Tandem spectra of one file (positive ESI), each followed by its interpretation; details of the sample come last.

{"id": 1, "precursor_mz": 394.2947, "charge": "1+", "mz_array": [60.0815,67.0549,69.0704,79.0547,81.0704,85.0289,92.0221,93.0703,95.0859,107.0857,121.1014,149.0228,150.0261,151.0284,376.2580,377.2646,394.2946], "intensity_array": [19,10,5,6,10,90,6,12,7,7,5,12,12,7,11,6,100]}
Composition C23H40NO4+; not identified further. Class: Fatty Acyls. Estimated probability 1.00. It comes off at 2.4 min.
Peaks: 394.2946 precursor; 149.0228 C8H5O3+; 121.1014 C9H13+; 107.0857 C8H11+; 95.0859 C7H11+; 93.0703 C7H9+; 85.0289 C4H5O2+; 81.0704 C6H9+; 79.0547 C6H7+; 69.0704 C5H9+; 67.0549 C5H7+; 60.0815 C3H10N+

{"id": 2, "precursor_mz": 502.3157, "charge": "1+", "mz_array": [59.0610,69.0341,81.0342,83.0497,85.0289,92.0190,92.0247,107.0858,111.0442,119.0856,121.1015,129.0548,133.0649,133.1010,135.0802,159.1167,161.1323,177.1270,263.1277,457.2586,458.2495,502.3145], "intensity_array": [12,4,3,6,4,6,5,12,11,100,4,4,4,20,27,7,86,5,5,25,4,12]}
Composition C29H44NO6+; not identified further. Estimated probability 0.96. It comes off at 2.5 min.
Peaks: 502.3145 precursor; 457.2586 C27H37O6+ (loss of C2H7N); 263.1277 C15H19O4+; 177.1270 C12H17O+; 161.1323 C12H17+; 159.1167 C12H15+; 135.0802 C9H11O+; 133.1010 C10H13+; 129.0548 C6H9O3+; 121.1015 C9H13+; 119.0856 C9H11+; 111.0442 C6H7O2+; 107.0858 C8H11+; 85.0289 C4H5O2+; 83.0497 C5H7O+; 69.0341 C4H5O+

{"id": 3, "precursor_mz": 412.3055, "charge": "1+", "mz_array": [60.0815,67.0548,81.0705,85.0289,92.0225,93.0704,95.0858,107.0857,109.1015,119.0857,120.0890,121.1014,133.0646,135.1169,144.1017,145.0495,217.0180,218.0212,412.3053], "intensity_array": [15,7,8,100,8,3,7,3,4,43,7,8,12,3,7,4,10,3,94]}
CAR 16:2;O, C23H41NO5, [M+H]+; acylcarnitine by its class-specific fragments. It comes off at 2.3 min.
Peaks: 412.3053 precursor; 144.1017 C7H14NO2+; 133.0646 C9H9O+; 121.1014 C9H13+; 119.0857 C9H11+; 95.0858 C7H11+; 85.0289 C4H5O2+; 81.0705 C6H9+; 67.0548 C5H7+; 60.0815 C3H10N+

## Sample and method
Instrument: Q-Exactive MS
Study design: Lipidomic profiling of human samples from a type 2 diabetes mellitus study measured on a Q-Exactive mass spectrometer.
Run type: pooled QC
Study: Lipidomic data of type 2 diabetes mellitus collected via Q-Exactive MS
Keywords: metabolomics
